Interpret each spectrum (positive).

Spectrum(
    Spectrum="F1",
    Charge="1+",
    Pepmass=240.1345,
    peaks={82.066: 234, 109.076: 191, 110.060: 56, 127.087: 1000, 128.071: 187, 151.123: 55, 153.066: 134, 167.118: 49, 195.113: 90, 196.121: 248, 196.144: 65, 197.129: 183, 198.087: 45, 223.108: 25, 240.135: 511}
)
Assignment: Tentative composition C11H18N3O3+. Estimated probability 0.64. Elutes at 1.4 min.
Assigned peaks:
- 82.066 C5H8N+ (loss of C6H10N2O3)
- 109.076 C6H9N2+ (loss of C5H9NO3)
- 110.060 C6H8NO+ (loss of C5H10N2O2)
- 127.087 C6H11N2O+ (loss of C5H7NO2)
- 128.071 C6H10NO2+ (loss of C5H8N2O)
- 151.123 C9H15N2+ (loss of C2H3NO3)
- 153.066 C7H9N2O2+ (loss of C4H9NO)
- 167.118 C9H15N2O+ (loss of C2H3NO2)
- 195.113 C10H15N2O2+ (loss of CH3NO)
- 196.121 C10H16N2O2+•
- 196.144 C10H18N3O+ (loss of CO2)
- 197.129 C10H17N2O2+ (loss of HNCO)
- 198.087 C8H12N3O3+ (loss of C3H6)
- 240.135 precursor

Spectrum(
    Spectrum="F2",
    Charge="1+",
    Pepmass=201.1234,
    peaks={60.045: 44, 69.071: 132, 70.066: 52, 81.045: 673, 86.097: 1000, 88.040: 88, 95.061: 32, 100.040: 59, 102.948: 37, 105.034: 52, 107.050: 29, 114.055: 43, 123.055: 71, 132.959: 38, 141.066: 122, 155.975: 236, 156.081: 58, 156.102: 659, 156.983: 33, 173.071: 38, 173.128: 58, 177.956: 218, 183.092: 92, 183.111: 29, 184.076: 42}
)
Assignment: Composition C9H17N2O3+; not identified further. Estimated probability 0.96. Elutes at 1.4 min.
Assigned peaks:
- 60.045 C2H6NO+ (loss of C7H11NO2)
- 69.071 C5H9+ (loss of C4H8N2O3)
- 70.066 C4H8N+ (loss of C5H9NO3)
- 81.045 C4H5N2+ (loss of C5H12O3)
- 86.097 C5H12N+ (loss of C4H5NO3)
- 88.040 C3H6NO2+ (loss of C6H11NO)
- 100.040 C4H6NO2+ (loss of C5H11NO)
- 105.034 C7H5O+ (loss of C2H12N2O2)
- 114.055 C5H8NO2+ (loss of C4H9NO)
- 123.055 C6H7N2O+ (loss of C3H10O2)
- 141.066 C6H9N2O2+ (loss of C3H8O)
- 156.102 C8H14NO2+ (loss of CH3NO)
- 173.128 C8H17N2O2+ (loss of CO)

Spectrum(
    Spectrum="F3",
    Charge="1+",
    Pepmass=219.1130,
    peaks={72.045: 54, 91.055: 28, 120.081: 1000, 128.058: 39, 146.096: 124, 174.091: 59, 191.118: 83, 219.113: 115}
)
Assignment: Composition C12H15N2O2+; not identified further. Estimated probability 1.00. Elutes at 1.4 min.
Possible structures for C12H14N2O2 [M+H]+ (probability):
- Cyclo(L-Phe-Ala), CC1NC(=O)C(Cc2ccccc2)NC1=O: 0.46
- none of these: 0.54
Assigned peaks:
- 72.045 C3H6NO+ (loss of C9H9NO)
- 120.081 C8H10N+ (loss of C4H5NO2)
- 146.096 C10H12N+ (loss of C2H3NO2)
- 174.091 C11H12NO+ (loss of CH3NO)
- 191.118 C11H15N2O+ (loss of CO)
- 219.113 precursor

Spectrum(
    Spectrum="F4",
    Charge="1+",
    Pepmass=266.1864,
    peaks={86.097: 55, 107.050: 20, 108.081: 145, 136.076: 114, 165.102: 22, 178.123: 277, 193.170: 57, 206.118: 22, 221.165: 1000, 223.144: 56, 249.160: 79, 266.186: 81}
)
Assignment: Tentative composition C14H24N3O2+. Estimated probability 0.82. Elutes at 1.4 min.
Assigned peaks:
- 86.097 C5H12N+ (loss of C9H12N2O2)
- 108.081 C7H10N+ (loss of C7H14N2O2)
- 136.076 C8H10NO+ (loss of C6H14N2O)
- 178.123 C11H16NO+ (loss of C3H8N2O)
- 193.170 C12H21N2+ (loss of C2H3NO2)
- 221.165 C13H21N2O+ (loss of CH3NO)
- 223.144 C12H19N2O2+ (loss of C2H5N)
- 249.160 C14H21N2O2+ (loss of NH3)
- 266.186 precursor

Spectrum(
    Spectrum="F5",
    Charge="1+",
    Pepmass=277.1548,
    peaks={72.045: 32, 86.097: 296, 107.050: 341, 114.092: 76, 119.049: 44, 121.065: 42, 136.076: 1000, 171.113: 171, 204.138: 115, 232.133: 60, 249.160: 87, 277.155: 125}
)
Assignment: Level 2: Cyclo(Tyr-Leu) | C15H20N2O3 | [M+H]+ | CC(C)CC1NC(=O)C(Cc2ccc(O)cc2)NC1=O No standard was run, so an isomer is possible. Elutes at 1.4 min.
Assigned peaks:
- 72.045 C3H6NO+
- 86.097 C5H12N+ (loss of C10H9NO3)
- 107.050 C7H7O+ (loss of C8H14N2O2)
- 114.092 C6H12NO+ (loss of C9H9NO2)
- 119.049 C8H7O+ (loss of C7H14N2O2)
- 121.065 C8H9O+ (loss of C7H12N2O2)
- 136.076 C8H10NO+ (loss of C7H11NO2)
- 171.113 C8H15N2O2+ (loss of C7H6O)
- 204.138 C13H18NO+ (loss of C2H3NO2)
- 232.133 C14H18NO2+ (loss of CH3NO)
- 249.160 C14H21N2O2+ (loss of CO)
- 277.155 precursor

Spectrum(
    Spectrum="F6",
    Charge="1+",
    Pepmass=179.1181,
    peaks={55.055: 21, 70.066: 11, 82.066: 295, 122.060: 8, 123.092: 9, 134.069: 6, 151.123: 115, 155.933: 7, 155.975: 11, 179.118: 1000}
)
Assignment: Composition C10H15N2O+; not identified further. Estimated probability 0.99. Elutes at 1.4 min.
Assigned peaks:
- 55.055 C4H7+ (loss of C6H8N2O)
- 82.066 C5H8N+ (loss of C5H7NO)
- 151.123 C9H15N2+ (loss of CO)
- 179.118 precursor

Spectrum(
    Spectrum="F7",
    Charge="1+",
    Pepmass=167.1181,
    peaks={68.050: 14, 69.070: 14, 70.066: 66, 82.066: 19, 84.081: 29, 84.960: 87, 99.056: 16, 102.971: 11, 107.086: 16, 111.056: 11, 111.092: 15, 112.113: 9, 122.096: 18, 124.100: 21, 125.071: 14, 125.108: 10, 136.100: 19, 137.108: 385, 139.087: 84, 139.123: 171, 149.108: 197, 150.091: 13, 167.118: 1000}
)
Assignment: Composition C9H15N2O+; not identified further. Estimated probability 0.99. Elutes at 1.4 min.
Assigned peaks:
- 70.066 C4H8N+ (loss of C5H7NO)
- 82.066 C5H8N+ (loss of C4H7NO)
- 84.081 C5H10N+ (loss of C4H5NO)
- 99.056 C4H7N2O+ (loss of C5H8)
- 107.086 C8H11+ (loss of CH4N2O)
- 122.096 C8H12N+ (loss of CH3NO)
- 137.108 C8H13N2+ (loss of CH2O)
- 139.087 C7H11N2O+ (loss of C2H4)
- 139.123 C8H15N2+ (loss of CO)
- 149.108 C9H13N2+ (loss of H2O)
- 167.118 precursor

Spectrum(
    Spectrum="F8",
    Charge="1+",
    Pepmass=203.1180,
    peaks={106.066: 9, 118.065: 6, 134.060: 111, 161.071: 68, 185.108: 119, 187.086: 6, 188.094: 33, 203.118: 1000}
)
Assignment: Composition C12H15N2O+; not identified further. Estimated probability 0.99. Elutes at 1.3 min.
Assigned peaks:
- 106.066 C7H8N+ (loss of C5H7NO)
- 118.065 C8H8N+ (loss of C4H7NO)
- 134.060 C8H8NO+ (loss of C4H7N)
- 161.071 C9H9N2O+ (loss of C3H6)
- 185.108 C12H13N2+ (loss of H2O)
- 187.086 C11H11N2O+ (loss of CH4)
- 188.094 C11H12N2O+•
- 203.118 precursor

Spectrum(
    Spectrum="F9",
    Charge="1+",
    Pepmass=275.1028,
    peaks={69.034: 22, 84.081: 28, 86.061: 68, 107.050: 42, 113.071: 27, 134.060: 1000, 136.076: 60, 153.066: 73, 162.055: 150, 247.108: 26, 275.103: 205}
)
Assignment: Likely formula C14H14N2O4 ([M+H]+, ion C14H15N2O4+). Estimated probability 0.89. Elutes at 1.3 min.
Possible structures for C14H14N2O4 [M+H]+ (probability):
- O=C1NC(=Cc2ccc(O)cc2)C(=O)N2CC(O)CC12 (in silico): 0.16
- O=C1NC(=Cc2ccc(O)cc2)C(=O)N2CCC(O)C12 (in silico): 0.03
- none of these: 0.81
Assigned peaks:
- 86.061 C4H8NO+ (loss of C10H7NO3)
- 107.050 C7H7O+ (loss of C7H8N2O3)
- 134.060 C8H8NO+ (loss of C6H7NO3)
- 136.076 C8H10NO+ (loss of C6H5NO3)
- 153.066 C7H9N2O2+ (loss of C7H6O2)
- 162.055 C9H8NO2+ (loss of C5H7NO2)
- 275.103 precursor

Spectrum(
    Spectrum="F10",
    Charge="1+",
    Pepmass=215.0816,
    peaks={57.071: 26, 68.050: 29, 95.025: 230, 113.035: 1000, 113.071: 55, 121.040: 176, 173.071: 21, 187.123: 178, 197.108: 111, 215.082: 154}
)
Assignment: Likely formula C12H10N2O2 ([M+H]+, ion C12H11N2O2+). Estimated probability 0.91. Elutes at 1.3 min.
Possible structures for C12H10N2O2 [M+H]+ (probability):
- O=C(C=Cc1ccc(O)cc1)c1cnc[nH]1 (in silico): 0.16
- none of these: 0.84
Assigned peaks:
- 95.025 C4H3N2O+ (loss of C8H8O)
- 113.035 C4H5N2O2+ (loss of C8H6)
- 121.040 C6H5N2O+ (loss of C6H6O)
- 215.082 precursor

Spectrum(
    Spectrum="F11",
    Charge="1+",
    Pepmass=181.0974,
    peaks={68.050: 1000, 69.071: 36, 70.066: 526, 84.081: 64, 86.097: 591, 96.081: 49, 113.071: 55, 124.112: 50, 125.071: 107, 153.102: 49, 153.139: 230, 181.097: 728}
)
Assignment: Composition C9H13N2O2+; not identified further. Estimated probability 0.97. Elutes at 1.4 min.
Assigned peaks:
- 68.050 C4H6N+ (loss of C5H7NO2)
- 70.066 C4H8N+ (loss of C5H5NO2)
- 84.081 C5H10N+ (loss of C4H3NO2)
- 96.081 C6H10N+ (loss of C3H3NO2)
- 113.071 C5H9N2O+ (loss of C4H4O)
- 125.071 C6H9N2O+ (loss of C3H4O)
- 153.102 C8H13N2O+ (loss of CO)
- 181.097 precursor

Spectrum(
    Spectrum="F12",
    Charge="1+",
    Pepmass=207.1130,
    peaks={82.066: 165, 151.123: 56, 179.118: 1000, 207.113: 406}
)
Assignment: Composition C11H15N2O2+; not identified further. Estimated probability 0.99. Elutes at 1.4 min.
Possible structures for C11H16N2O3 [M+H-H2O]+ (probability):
- O=C(O)C1CCCN1C(=O)C1=NCCCC1 (in silico): 0.13
- none of these: 0.87
Assigned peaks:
- 82.066 C5H8N+ (loss of C6H7NO2)
- 151.123 C9H15N2+ (loss of C2O2)
- 179.118 C10H15N2O+ (loss of CO)
- 207.113 precursor

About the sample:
Source: Bacillus subtilis
Sample metadata: treatment: asulam
Title: ChemProp2-Xenobiotic Metabolism
Repository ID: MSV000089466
